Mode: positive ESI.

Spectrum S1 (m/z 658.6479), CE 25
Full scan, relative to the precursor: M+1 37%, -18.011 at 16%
over 33%: 658.649 [precursor], 292.299, 290.283 [C20H36N+], 264.268 [C18H34N+], 262.252 [C18H32N+]
8 to 33%: 640.637 [C44H82NO+ loss of H2O], 308.294, 282.278 [C18H36NO+], 280.264 [C18H34NO+], 252.268 [C17H34N+], 250.252 [C17H32N+]
up to 8%: 628.638 [C43H82NO+ loss of CH2O], 310.309, 278.283
Result: The ion is C44H84NO2+. Retention time: 912 s.

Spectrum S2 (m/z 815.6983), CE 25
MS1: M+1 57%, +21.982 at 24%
over 33%: 184.073 [C5H15NO4P+]
Result: Ion C47H96N2O6P+, likely [M+H]+ of C47H95N2O6P; structure open. Retention time: 912 s.

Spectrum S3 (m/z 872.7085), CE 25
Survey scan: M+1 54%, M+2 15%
over 33%: 184.073 [C5H15NO4P+]
up to 8%: 872.709 [precursor]
Result: Ion C50H99NO8P+, likely [M+H]+ of C50H98NO8P; structure open. Retention time: 912 s.

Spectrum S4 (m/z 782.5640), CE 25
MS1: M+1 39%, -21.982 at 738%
over 33%: 782.565 [precursor], 723.492, 599.499, 577.518, 184.073, 146.981 [C2H5NaO4P+]
8 to 33%: 86.097 [C5H12N+]
up to 8%: 714.594, 467.254 [C23H41NaO6P+]
Result: Lipid PC 34:1 (C42H82NO8P, [M+Na]+); chains and positions are not fixed. Retention time: 912 s.

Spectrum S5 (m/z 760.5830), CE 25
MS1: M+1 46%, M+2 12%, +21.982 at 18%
over 33%: 184.073 [C5H15NO4P+]
up to 8%: 760.578 [precursor]
Result: Ion C42H83NO8P+, likely [M+H]+ of C42H82NO8P; structure open. Retention time: 912 s.

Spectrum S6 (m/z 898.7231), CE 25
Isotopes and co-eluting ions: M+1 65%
over 33%: 184.073 [C5H15NO4P+]
up to 8%: 898.727 [precursor], 86.097 [C5H12N+]
Result: Ion C52H101NO8P+, likely [M+H]+ of C52H100NO8P; structure open. Likely class: Glycerophospholipids. Retention time: 913 s.

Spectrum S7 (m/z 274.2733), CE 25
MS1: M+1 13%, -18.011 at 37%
over 33%: 274.273 [precursor]
up to 8%: 256.263 [C16H34NO+ loss of H2O], 106.086 [C4H12NO2+], 90.977
Result: The ion is C16H36NO2+. Retention time: 913 s.
Chance of each structure: Palmitic acid, CCCCCCCCCCCCCCCC(=O)O as [M+NH4]+ (0.30); Lauryldiethanolamine, CCCCCCCCCCCCN(CCO)CCO as [M+H]+ (0.04); not listed (0.66)

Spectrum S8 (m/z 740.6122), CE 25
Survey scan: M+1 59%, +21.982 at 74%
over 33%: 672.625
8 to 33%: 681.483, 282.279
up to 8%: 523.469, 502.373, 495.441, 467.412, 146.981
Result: No confident match or formula. Retention time: 913 s.

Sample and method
Sample origin: Homo sapiens
MS platform: ABI Sciex 6600 TripleTOF
Genotype: circLARP2 knockout
Material: Cultured cells
Strain: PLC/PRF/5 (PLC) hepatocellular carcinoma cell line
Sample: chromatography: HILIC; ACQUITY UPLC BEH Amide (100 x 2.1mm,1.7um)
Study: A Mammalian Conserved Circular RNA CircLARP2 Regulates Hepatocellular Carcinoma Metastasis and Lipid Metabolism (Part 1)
